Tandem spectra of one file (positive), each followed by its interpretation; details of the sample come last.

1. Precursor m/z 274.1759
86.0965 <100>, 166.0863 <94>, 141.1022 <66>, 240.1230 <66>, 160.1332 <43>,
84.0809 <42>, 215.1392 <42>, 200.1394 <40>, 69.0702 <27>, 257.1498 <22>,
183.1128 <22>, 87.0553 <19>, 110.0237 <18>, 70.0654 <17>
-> Likely formula C12H23N3O4 ([M+H]+, ion C12H24N3O4+). Observed at 160 s.
Ranked candidates for C12H23N3O4 [M+H]+: CCOC(=O)C(NC(=O)C(N)CC(N)=O)C(C)CC (in silico) 15%; CCOC(=O)C(CC(C)C)NC(=O)C(N)CC(N)=O 8%; none of these 77%
Assigned peaks: 69.0702 = C5H9+; 70.0654 = C4H8N+; 84.0809 = C5H10N+ (loss of C7H14N2O4); 86.0965 = C5H12N+ (loss of C7H12N2O4); 87.0553 = C3H7N2O+ (loss of C9H17NO3); 110.0237 = C5H4NO2+ (loss of C7H20N2O2); 141.1022 = C7H13N2O+ (loss of C5H11NO3); 160.1332 = C8H18NO2+ (loss of C4H6N2O2); 166.0863 = C9H12NO2+ (loss of C3H12N2O2); 183.1128 = C9H15N2O2+ (loss of C3H9NO2); 200.1394 = C9H18N3O2+ (loss of C3H6O2); 215.1392 = C10H19N2O3+ (loss of C2H5NO); 257.1498 = C12H21N2O4+ (loss of NH3)

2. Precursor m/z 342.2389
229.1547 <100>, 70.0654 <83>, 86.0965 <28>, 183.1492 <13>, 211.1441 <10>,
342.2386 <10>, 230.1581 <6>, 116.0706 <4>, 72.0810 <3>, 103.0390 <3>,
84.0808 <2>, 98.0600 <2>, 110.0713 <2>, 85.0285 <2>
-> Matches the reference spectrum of diprotin A. Formula C17H31N3O4, ion [M+H]+, structure CCC(C)C(N)C(=O)N1CCCC1C(=O)NC(C(=O)O)C(C)CC. Regioisomers cannot be ruled out by MS2. Observed at 161 s.
Assigned peaks: 70.0654 = C4H8N+; 72.0810 = C4H10N+; 84.0808 = C5H10N+; 86.0965 = C5H12N+; 98.0600 = C5H8NO+; 116.0706 = C5H10NO2+; 183.1492 = C10H19N2O+ (loss of C7H13NO3); 211.1441 = C11H19N2O2+ (loss of C6H13NO2); 229.1547 = C11H21N2O3+ (loss of C6H11NO); 342.2386 = precursor

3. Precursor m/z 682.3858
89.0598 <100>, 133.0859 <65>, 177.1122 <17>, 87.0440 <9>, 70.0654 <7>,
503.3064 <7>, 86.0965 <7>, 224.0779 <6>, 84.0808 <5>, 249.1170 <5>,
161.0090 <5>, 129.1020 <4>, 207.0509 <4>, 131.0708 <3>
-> Likely formula C28H56O17 ([M+NH4]+, ion C28H60NO17+). Observed at 163 s.
Ranked candidates for C28H56O17 [M+NH4]+: OCCOCCOCCOCCOCCOCCOCCOCCOCCOCCOCCOC1OC(CO)C(O)C(O)C1O (in silico) 16%; none of these 84%
Assigned peaks: 87.0440 = C4H7O2+; 89.0598 = C4H9O2+; 133.0859 = C6H13O3+; 161.0090 = C5H5O6+; 177.1122 = C8H17O4+; 503.3064 = C22H47O12+ (loss of C6H13NO5)

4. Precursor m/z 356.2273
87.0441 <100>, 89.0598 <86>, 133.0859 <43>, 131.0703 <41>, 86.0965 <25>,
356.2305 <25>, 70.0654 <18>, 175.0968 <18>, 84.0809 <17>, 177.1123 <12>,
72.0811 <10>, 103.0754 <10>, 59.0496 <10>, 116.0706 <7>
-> Composition C15H34NO8+; not identified further. Observed at 165 s.
Assigned peaks: 59.0496 = C3H7O+; 87.0441 = C4H7O2+; 89.0598 = C4H9O2+; 103.0754 = C5H11O2+; 131.0703 = C6H11O3+; 133.0859 = C6H13O3+; 175.0968 = C8H15O4+ (loss of C7H19NO4); 177.1123 = C8H17O4+ (loss of C7H17NO4); 356.2305 = precursor

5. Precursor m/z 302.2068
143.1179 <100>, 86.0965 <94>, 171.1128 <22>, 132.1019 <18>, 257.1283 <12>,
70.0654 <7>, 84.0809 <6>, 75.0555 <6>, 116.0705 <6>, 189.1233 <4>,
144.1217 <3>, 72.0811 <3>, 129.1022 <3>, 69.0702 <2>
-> Likely formula C14H27N3O4 ([M+H]+, ion C14H28N3O4+). Observed at 166 s.
Ranked candidates for C14H27N3O4 [M+H]+: Gly-Ile-Ile, CCC(C)C(NC(=O)C(NC(=O)CN)C(C)CC)C(=O)O 17%; Gly-Leu-Ile, CCC(C)C(NC(=O)C(CC(C)C)NC(=O)CN)C(=O)O 5%; Gly-Ile-Leu, CCC(C)C(NC(=O)CN)C(=O)NC(CC(C)C)C(=O)O 4%; none of these 74%
Assigned peaks: 70.0654 = C4H8N+; 75.0555 = C2H7N2O+; 84.0809 = C5H10N+; 86.0965 = C5H12N+; 116.0705 = C5H10NO2+ (loss of C9H18N2O2); 132.1019 = C6H14NO2+ (loss of C8H14N2O2); 143.1179 = C7H15N2O+ (loss of C7H13NO3); 171.1128 = C8H15N2O2+ (loss of C6H13NO2)

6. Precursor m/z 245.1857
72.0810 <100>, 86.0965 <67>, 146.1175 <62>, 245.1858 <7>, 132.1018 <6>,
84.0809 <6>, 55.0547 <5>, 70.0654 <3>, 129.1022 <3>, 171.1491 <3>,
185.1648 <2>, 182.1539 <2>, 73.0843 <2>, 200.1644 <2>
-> Likely formula C12H24N2O3 ([M+H]+, ion C12H25N2O3+). Observed at 167 s.
Assigned peaks: 55.0547 = C4H7+ (loss of C8H18N2O3); 72.0810 = C4H10N+ (loss of C8H15NO3); 84.0809 = C5H10N+ (loss of C7H15NO3); 86.0965 = C5H12N+ (loss of C7H13NO3); 132.1018 = C6H14NO2+ (loss of C6H11NO); 146.1175 = C7H16NO2+ (loss of C5H9NO); 245.1858 = precursor

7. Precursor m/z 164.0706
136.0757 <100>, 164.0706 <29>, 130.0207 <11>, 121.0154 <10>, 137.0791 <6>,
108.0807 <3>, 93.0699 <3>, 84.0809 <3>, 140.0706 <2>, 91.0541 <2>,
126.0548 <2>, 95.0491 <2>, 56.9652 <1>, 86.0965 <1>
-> Composition C9H10NO2+; not identified further. Observed at 167 s.
Assigned peaks: 136.0757 = C8H10NO+ (loss of CO); 164.0706 = precursor

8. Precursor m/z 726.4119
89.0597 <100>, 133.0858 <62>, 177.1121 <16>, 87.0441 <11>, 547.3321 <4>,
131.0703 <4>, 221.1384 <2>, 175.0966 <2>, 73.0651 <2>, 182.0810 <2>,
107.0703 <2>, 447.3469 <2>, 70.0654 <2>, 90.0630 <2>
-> Likely formula C30H60O18 ([M+NH4]+, ion C30H64NO18+). Observed at 168 s.
Ranked candidates for C30H60O18 [M+NH4]+: OCCOCCOCCOCCOCCOCCOCCOCCOCCOCCOCCOCCOC1OC(CO)C(O)C(O)C1O (in silico) 18%; none of these 82%
Assigned peaks: 87.0441 = C4H7O2+; 89.0597 = C4H9O2+; 133.0858 = C6H13O3+; 177.1121 = C8H17O4+; 547.3321 = C24H51O13+ (loss of C6H13NO5)

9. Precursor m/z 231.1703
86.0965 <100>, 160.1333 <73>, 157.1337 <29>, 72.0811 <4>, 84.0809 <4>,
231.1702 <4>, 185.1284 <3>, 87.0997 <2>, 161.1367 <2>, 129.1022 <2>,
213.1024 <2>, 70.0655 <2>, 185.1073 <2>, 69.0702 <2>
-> Likely formula C11H22N2O3 ([M+H]+, ion C11H23N2O3+). Observed at 169 s.
Assigned peaks: 86.0965 = C5H12N+ (loss of C6H11NO3); 157.1337 = C8H17N2O+ (loss of C3H6O2); 160.1333 = C8H18NO2+ (loss of C3H5NO); 231.1702 = precursor

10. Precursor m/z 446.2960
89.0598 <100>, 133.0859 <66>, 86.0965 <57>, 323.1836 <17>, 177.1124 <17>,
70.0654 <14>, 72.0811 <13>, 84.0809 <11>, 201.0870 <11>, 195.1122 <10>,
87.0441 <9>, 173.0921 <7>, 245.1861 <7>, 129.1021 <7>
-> Composition C19H44NO10+; not identified further. Likely class: Organooxygen compounds. Observed at 169 s.
Assigned peaks: 87.0441 = C4H7O2+; 89.0598 = C4H9O2+; 133.0859 = C6H13O3+; 177.1124 = C8H17O4+

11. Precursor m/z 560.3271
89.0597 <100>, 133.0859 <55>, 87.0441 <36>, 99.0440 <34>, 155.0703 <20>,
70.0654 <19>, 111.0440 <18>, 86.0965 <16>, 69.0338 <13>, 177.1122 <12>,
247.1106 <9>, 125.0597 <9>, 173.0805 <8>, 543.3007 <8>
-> Likely formula C24H46O13 ([M+NH4]+, ion C24H50NO13+). Observed at 169 s.
Assigned peaks: 69.0338 = C4H5O+; 87.0441 = C4H7O2+; 89.0597 = C4H9O2+; 99.0440 = C5H7O2+; 111.0440 = C6H7O2+; 125.0597 = C7H9O2+; 133.0859 = C6H13O3+; 155.0703 = C8H11O3+; 173.0805 = C8H13O4+; 177.1122 = C8H17O4+; 247.1106 = C18H15O+; 543.3007 = C24H47O13+ (loss of NH3)

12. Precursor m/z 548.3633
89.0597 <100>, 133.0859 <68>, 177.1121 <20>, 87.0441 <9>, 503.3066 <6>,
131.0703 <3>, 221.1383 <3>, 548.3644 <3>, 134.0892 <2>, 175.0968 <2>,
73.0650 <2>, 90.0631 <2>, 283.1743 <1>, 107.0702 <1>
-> Likely formula C24H50O12 ([M+NH4]+, ion C24H54NO12+). Observed at 171 s.
Ranked candidates for C24H50O12 [M+NH4]+: CCOCCOCCOCCOCCOCCOCCOCCOCCOCCOCCOCCO (in silico) 13%; none of these 87%
Assigned peaks: 87.0441 = C4H7O2+; 89.0597 = C4H9O2+; 133.0859 = C6H13O3+; 177.1121 = C8H17O4+; 503.3066 = C22H47O12+ (loss of C2H7N); 548.3644 = precursor

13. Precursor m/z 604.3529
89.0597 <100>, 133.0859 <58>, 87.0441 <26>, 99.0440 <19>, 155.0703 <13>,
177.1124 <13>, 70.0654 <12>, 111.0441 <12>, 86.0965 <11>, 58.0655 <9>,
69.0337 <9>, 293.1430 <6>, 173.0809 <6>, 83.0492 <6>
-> Likely formula C26H50O14 ([M+NH4]+, ion C26H54NO14+). Observed at 176 s.
Assigned peaks: 69.0337 = C4H5O+; 83.0492 = C5H7O+; 87.0441 = C4H7O2+; 89.0597 = C4H9O2+; 99.0440 = C5H7O2+; 111.0441 = C6H7O2+; 133.0859 = C6H13O3+; 155.0703 = C8H11O3+; 173.0809 = C8H13O4+; 177.1124 = C8H17O4+

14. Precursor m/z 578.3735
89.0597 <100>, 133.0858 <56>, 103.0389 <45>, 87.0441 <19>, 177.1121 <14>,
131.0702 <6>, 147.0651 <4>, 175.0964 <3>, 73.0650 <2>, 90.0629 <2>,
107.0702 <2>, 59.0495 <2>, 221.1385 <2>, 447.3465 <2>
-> Likely formula C25H52O13 ([M+NH4]+, ion C25H56NO13+). Observed at 177 s.
Ranked candidates for C25H52O13 [M+NH4]+: COCCOCCOCCOCCOCCOCCOCCOCCOCCOCCOCCOCCO 49%; CC(O)COCCOCCOCCOCCOCCOCCOCCOCCOCCOCCOCCO 3%; none of these 48%
Assigned peaks: 87.0441 = C4H7O2+; 89.0597 = C4H9O2+; 103.0389 = C4H7O3+; 131.0702 = C6H11O3+; 133.0858 = C6H13O3+; 147.0651 = C6H11O4+; 177.1121 = C8H17O4+

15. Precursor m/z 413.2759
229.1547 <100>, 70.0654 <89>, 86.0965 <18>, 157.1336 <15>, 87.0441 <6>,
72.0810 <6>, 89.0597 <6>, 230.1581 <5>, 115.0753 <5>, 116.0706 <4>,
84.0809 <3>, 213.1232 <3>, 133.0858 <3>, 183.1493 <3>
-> Likely formula C20H36N4O5 ([M+H]+, ion C20H37N4O5+). Likely class: Polypeptides. Observed at 178 s.
Assigned peaks: 70.0654 = C4H8N+; 72.0810 = C4H10N+; 86.0965 = C5H12N+; 87.0441 = C4H7O2+; 115.0753 = C6H11O2+; 157.1336 = C8H17N2O+; 229.1547 = C11H21N2O3+ (loss of C9H16N2O2)

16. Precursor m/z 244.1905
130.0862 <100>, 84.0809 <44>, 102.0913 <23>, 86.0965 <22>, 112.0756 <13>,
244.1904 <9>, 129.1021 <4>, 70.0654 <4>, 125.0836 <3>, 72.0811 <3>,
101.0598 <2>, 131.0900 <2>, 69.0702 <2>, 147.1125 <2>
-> Likely formula C13H25NO3 ([M+H]+, ion C13H26NO3+). Observed at 181 s.
Assigned peaks: 70.0654 = C4H8N+ (loss of C9H18O3); 84.0809 = C5H10N+ (loss of C8H16O3); 86.0965 = C5H12N+ (loss of C8H14O3); 102.0913 = C5H12NO+ (loss of C8H14O2); 112.0756 = C6H10NO+ (loss of C7H16O2); 130.0862 = C6H12NO2+ (loss of C7H14O); 244.1904 = precursor

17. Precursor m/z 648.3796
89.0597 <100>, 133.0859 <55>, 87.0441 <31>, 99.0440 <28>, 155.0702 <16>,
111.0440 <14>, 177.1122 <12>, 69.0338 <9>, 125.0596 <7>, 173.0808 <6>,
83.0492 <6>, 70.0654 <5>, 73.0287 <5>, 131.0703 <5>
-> Likely formula C28H54O15 ([M+NH4]+, ion C28H58NO15+). Observed at 181 s.
Ranked candidates for C28H54O15 [M+NH4]+: OCCOCCOCCOCCOCCOCCOC1COC2C(OCCOCCOCCOCCOCCO)COC12 (in silico) 14%; none of these 86%
Assigned peaks: 69.0338 = C4H5O+; 73.0287 = C3H5O2+; 83.0492 = C5H7O+; 87.0441 = C4H7O2+; 89.0597 = C4H9O2+; 99.0440 = C5H7O2+; 111.0440 = C6H7O2+; 125.0596 = C7H9O2+; 131.0703 = C6H11O3+; 133.0859 = C6H13O3+; 155.0702 = C8H11O3+; 173.0808 = C8H13O4+; 177.1122 = C8H17O4+

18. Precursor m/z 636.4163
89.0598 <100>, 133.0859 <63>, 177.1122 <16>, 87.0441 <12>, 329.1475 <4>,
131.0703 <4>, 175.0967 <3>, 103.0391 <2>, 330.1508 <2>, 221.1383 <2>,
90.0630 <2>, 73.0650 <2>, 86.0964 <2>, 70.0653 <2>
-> Likely formula C28H58O14 ([M+NH4]+, ion C28H62NO14+). Likely class: Organooxygen compounds. Observed at 183 s.
Ranked candidates for C28H58O14 [M+NH4]+: CCOCCOCCOCCOCCOCCOCCOCCOCCOCCOCCOCCOCCOCCO 19%; OCCOCCOCCOCCOCCOCCOCCCCOCCOCCOCCOCCOCCOCCO (in silico) 13%; none of these 68%
Assigned peaks: 87.0441 = C4H7O2+; 89.0598 = C4H9O2+; 131.0703 = C6H11O3+; 133.0859 = C6H13O3+; 177.1122 = C8H17O4+

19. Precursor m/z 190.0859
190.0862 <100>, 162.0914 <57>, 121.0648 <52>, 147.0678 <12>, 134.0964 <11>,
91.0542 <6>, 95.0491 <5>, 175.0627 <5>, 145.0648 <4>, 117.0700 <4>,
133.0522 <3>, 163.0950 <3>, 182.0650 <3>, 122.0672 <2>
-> Composition C11H12NO2+; not identified further. Observed at 183 s.
Assigned peaks: 91.0542 = C7H7+ (loss of C4H5NO2); 95.0491 = C6H7O+ (loss of C5H5NO); 117.0700 = C9H9+ (loss of C2H3NO2); 121.0648 = C8H9O+ (loss of C3H3NO); 134.0964 = C9H12N+ (loss of C2O2); 145.0648 = C10H9O+ (loss of CH3NO); 147.0678 = C9H9NO+•; 162.0914 = C10H12NO+ (loss of CO); 190.0862 = precursor

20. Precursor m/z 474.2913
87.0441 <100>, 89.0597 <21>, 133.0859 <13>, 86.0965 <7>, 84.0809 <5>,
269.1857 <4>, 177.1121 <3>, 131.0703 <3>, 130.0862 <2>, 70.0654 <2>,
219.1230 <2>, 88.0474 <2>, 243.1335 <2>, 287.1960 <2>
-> Likely formula C20H40O11 ([M+NH4]+, ion C20H44NO11+). Observed at 184 s.
Ranked candidates for C20H40O11 [M+NH4]+: CC(=O)OCCOCCOCCOCCOCCOCCOCCOCCOCCO (in silico) 23%; none of these 77%
Assigned peaks: 87.0441 = C4H7O2+; 89.0597 = C4H9O2+; 133.0859 = C6H13O3+

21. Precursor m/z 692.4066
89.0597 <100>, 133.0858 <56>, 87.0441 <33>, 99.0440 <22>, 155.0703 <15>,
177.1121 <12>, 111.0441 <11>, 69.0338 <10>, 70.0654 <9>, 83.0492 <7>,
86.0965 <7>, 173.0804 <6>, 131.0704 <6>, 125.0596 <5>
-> Likely formula C30H58O16 ([M+NH4]+, ion C30H62NO16+). Observed at 186 s.
Assigned peaks: 69.0338 = C4H5O+; 83.0492 = C5H7O+; 87.0441 = C4H7O2+; 89.0597 = C4H9O2+; 99.0440 = C5H7O2+; 111.0441 = C6H7O2+; 125.0596 = C7H9O2+; 131.0704 = C6H11O3+; 133.0858 = C6H13O3+; 155.0703 = C8H11O3+; 173.0804 = C8H13O4+; 177.1121 = C8H17O4+

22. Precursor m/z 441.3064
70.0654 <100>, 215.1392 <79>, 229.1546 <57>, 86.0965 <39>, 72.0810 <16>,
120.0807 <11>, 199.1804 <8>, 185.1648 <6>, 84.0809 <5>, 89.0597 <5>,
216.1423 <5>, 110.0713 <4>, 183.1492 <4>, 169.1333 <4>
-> Likely formula C22H40N4O5 ([M+H]+, ion C22H41N4O5+). Observed at 191 s.
Ranked candidates for C22H40N4O5 [M+H]+: CCC(C)C(NC(=O)C(N)CC(C)C)C(=O)N1CCCC1C(=O)NC(C(=O)O)C(C)C (in silico) 4%; CC(C)CC(N)C(=O)NC(CC(C)C)C(=O)N1CCCC1C(=O)NC(C(=O)O)C(C)C (in silico) 3%; CCC(C)C(N)C(=O)NC(C(=O)N1CCCC1C(=O)NC(C(=O)O)C(C)C)C(C)CC (in silico) 3%; none of these 90%
Assigned peaks: 70.0654 = C4H8N+; 72.0810 = C4H10N+; 84.0809 = C5H10N+; 86.0965 = C5H12N+; 110.0713 = C5H8N3+; 120.0807 = C8H10N+; 183.1492 = C10H19N2O+; 185.1648 = C10H21N2O+; 199.1804 = C11H23N2O+; 215.1392 = C10H19N2O3+; 229.1546 = C11H21N2O3+

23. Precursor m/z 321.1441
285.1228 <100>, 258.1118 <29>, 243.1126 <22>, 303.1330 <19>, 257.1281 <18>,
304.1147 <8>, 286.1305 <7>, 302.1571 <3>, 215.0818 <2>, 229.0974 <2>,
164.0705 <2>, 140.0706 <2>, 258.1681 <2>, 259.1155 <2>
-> Likely formula C16H20N2O5 ([M+H]+, ion C16H21N2O5+). Observed at 193 s.
Assigned peaks: 243.1126 = C14H15N2O2+ (loss of C2H6O3); 257.1281 = C15H17N2O2+ (loss of CH2O2 + H2O); 258.1118 = C15H16NO3+ (loss of CH5NO2); 285.1228 = C16H17N2O3+ (loss of 2 H2O); 303.1330 = C16H19N2O4+ (loss of H2O)

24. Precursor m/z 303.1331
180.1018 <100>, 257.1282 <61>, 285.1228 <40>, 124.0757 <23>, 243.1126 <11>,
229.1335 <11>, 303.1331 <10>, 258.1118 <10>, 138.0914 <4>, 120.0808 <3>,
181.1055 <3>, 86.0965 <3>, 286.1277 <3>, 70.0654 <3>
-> Composition C16H19N2O4+; not identified further. Observed at 193 s.
Assigned peaks: 124.0757 = C7H10NO+ (loss of C9H9NO3); 138.0914 = C8H12NO+ (loss of C8H7NO3); 180.1018 = C10H14NO2+ (loss of C6H5NO2); 229.1335 = C14H17N2O+ (loss of C2H2O3); 243.1126 = C14H15N2O2+ (loss of C2H4O2); 257.1282 = C15H17N2O2+ (loss of CH2O2); 258.1118 = C15H16NO3+ (loss of CH3NO); 285.1228 = C16H17N2O3+ (loss of H2O); 303.1331 = precursor

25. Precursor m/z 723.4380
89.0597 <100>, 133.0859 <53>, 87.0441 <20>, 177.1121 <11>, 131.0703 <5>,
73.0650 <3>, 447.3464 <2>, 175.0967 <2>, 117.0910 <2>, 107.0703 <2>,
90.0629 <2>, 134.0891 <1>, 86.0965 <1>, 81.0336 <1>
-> C32H66O17, seen as [M+H]+; assigned to HO-PEG16-OH, OCCOCCOCCOCCOCCOCCOCCOCCOCCOCCOCCOCCOCCOCCOCCOCCO. Likely class: Organooxygen compounds. Observed at 196 s.
Ranked candidates for C32H66O17 [M+H]+: HO-PEG16-OH, OCCOCCOCCOCCOCCOCCOCCOCCOCCOCCOCCOCCOCCOCCOCCOCCO 95%; none of these 5%
Assigned peaks: 87.0441 = C4H7O2+; 89.0597 = C4H9O2+; 131.0703 = C6H11O3+; 133.0859 = C6H13O3+; 177.1121 = C8H17O4+

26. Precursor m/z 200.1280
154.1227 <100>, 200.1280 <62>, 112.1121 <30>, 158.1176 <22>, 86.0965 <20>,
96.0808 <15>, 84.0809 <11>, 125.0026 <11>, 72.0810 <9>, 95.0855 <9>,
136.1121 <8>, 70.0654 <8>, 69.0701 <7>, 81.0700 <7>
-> Likely formula C10H17NO3 ([M+H]+, ion C10H18NO3+). Observed at 197 s.
Ranked candidates for C10H17NO3 [M+H]+: 3-methyl-2-[[(Z)-4-oxopent-2-en-2-yl]amino]butanoic acid, CC(=O)C=C(C)NC(C(=O)O)C(C)C 28%; 3-acetamido-5-methylhept-2-enoic acid, CCC(C)CC(=CC(=O)O)NC(C)=O 5%; none of these 67%
Assigned peaks: 69.0701 = C5H9+ (loss of C5H9NO3); 70.0654 = C4H8N+ (loss of C6H10O3); 72.0810 = C4H10N+ (loss of C6H8O3); 81.0700 = C6H9+ (loss of C4H9NO3); 84.0809 = C5H10N+ (loss of C5H8O3); 86.0965 = C5H12N+ (loss of C5H6O3); 95.0855 = C7H11+ (loss of C3H7NO3); 96.0808 = C6H10N+ (loss of C4H8O3); 112.1121 = C7H14N+ (loss of C3H4O3); 136.1121 = C9H14N+ (loss of CH2O2 + H2O); 154.1227 = C9H16NO+ (loss of CH2O2); 158.1176 = C8H16NO2+ (loss of C2H2O); 200.1280 = precursor

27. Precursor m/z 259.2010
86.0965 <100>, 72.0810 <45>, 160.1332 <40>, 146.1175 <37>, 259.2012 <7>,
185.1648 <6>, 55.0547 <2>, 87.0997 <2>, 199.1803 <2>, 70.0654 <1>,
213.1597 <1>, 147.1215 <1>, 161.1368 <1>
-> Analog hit: H-Leu-Ile-OH | CCC(C)C(NC(=O)C(N)CC(C)C)C(=O)O | [M+H]+ | delta +14.0157 | +CH2. So [M+H]+ of C13H26N2O3. Suggests one more CH2 (methylated form or homolog). Observed at 199 s.
Assigned peaks: 55.0547 = C4H7+; 70.0654 = C4H8N+ (loss of C9H19NO3); 72.0810 = C4H10N+ (loss of C9H17NO3); 86.0965 = C5H12N+ (loss of C8H15NO3); 146.1175 = C7H16NO2+ (loss of C6H11NO); 160.1332 = C8H18NO2+ (loss of C5H9NO); 185.1648 = C10H21N2O+ (loss of C3H6O2); 199.1803 = C11H23N2O+ (loss of C2H4O2); 259.2012 = precursor

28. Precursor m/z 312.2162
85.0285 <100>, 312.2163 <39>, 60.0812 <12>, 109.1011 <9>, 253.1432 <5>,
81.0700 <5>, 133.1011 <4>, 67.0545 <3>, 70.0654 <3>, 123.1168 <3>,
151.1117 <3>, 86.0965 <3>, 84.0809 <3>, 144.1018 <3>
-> Level 3: CAR 10:2 | C17H29NO4 | [M+H]+. Observed at 202 s.
Assigned peaks: 60.0812 = C3H10N+; 81.0700 = C6H9+; 85.0285 = C4H5O2+; 109.1011 = C8H13+; 133.1011 = C10H13+ (loss of C7H17NO4); 253.1432 = C14H21O4+ (loss of C3H9N); 312.2163 = precursor

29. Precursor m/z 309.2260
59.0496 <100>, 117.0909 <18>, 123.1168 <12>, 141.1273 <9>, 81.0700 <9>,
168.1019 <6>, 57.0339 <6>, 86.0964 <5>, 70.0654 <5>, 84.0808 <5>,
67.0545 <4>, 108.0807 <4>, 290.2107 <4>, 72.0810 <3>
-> Likely formula C15H32O6 ([M+H]+, ion C15H33O6+). Observed at 203 s.
Ranked candidates for C15H32O6 [M+H]+: PPG (5), CC(O)COC(C)COC(C)COC(C)COC(C)CO 28%; CC(O)COCC(C)OC(C)COCC(C)OC(C)CO 8%; CC(O)COC(C)COCC(C)OCC(C)OCC(C)O 4%; OCCCOCCCOCCCOCCCOCCCO 3%; none of these 57%
Assigned peaks: 57.0339 = C3H5O+; 59.0496 = C3H7O+; 67.0545 = C5H7+; 81.0700 = C6H9+; 117.0909 = C6H13O2+ (loss of C9H20O4); 123.1168 = C9H15+ (loss of C6H18O6); 141.1273 = C9H17O+ (loss of C6H16O5)

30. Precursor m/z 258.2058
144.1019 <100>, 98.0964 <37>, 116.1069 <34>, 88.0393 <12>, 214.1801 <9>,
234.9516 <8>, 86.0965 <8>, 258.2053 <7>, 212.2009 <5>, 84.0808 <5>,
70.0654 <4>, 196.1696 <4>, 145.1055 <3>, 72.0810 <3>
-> Likely formula C14H27NO3 ([M+H]+, ion C14H28NO3+). Likely class: Carboxylic acids and derivatives. Observed at 207 s.
Assigned peaks: 84.0808 = C5H10N+ (loss of C9H18O3); 86.0965 = C5H12N+ (loss of C9H16O3); 88.0393 = C3H6NO2+ (loss of C11H22O); 98.0964 = C6H12N+ (loss of C8H16O3); 116.1069 = C6H14NO+ (loss of C8H14O2); 144.1019 = C7H14NO2+ (loss of C7H14O); 212.2009 = C13H26NO+ (loss of CH2O2); 214.1801 = C12H24NO2+ (loss of C2H4O); 258.2053 = precursor

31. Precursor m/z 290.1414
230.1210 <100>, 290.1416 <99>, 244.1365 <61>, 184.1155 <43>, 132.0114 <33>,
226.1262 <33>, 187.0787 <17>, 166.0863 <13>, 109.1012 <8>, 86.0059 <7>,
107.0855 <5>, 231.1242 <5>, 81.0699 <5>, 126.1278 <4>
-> Likely formula C13H23NO4S ([M+H]+, ion C13H24NO4S+). Observed at 209 s.
Assigned peaks: 81.0699 = C6H9+; 86.0059 = C3H4NS+; 107.0855 = C8H11+ (loss of C5H13NO4S); 109.1012 = C8H13+ (loss of C5H11NO4S); 132.0114 = C4H6NO2S+ (loss of C9H18O2); 166.0863 = C9H12NO2+ (loss of C4H12O2S); 184.1155 = C10H18NS+ (loss of C3H6O4); 187.0787 = C9H15O2S+ (loss of C4H9NO2); 226.1262 = C12H20NOS+ (loss of CH2O2 + H2O); 230.1210 = C11H20NO2S+ (loss of C2H4O2); 244.1365 = C12H22NO2S+ (loss of CH2O2); 290.1416 = precursor

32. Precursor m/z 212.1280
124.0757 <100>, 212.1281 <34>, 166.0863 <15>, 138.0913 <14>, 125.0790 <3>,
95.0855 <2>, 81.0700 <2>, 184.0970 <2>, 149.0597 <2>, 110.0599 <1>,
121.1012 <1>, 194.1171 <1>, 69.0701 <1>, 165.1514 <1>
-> Composition C11H18NO3+; not identified further. Observed at 209 s.
Assigned peaks: 124.0757 = C7H10NO+ (loss of C4H8O2); 138.0913 = C8H12NO+ (loss of C3H6O2); 166.0863 = C9H12NO2+ (loss of C2H6O); 212.1281 = precursor

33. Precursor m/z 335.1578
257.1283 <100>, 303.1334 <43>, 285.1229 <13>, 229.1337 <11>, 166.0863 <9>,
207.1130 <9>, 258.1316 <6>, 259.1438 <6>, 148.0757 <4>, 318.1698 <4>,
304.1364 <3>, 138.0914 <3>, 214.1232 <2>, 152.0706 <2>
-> Likely formula C17H22N2O5 ([M+H]+, ion C17H23N2O5+). Observed at 212 s.
Assigned peaks: 148.0757 = C9H10NO+ (loss of C8H13NO4); 166.0863 = C9H12NO2+ (loss of C8H11NO3); 207.1130 = C11H15N2O2+ (loss of C6H8O3); 229.1337 = C14H17N2O+ (loss of C3H6O4); 257.1283 = C15H17N2O2+ (loss of C2H6O3); 259.1438 = C15H19N2O2+ (loss of C2H4O3); 285.1229 = C16H17N2O3+ (loss of CH6O2); 303.1334 = C16H19N2O4+ (loss of CH4O)

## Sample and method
Organism or sample type: Homo sapiens
MS platform: Q Exactive
Study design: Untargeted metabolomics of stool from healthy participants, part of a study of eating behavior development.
Extract: ethanol-water (9:1)
Method: C18 RP-UHPLC, Q Exactive, positive mode
Material: stool
Clinical group: healthy
Title: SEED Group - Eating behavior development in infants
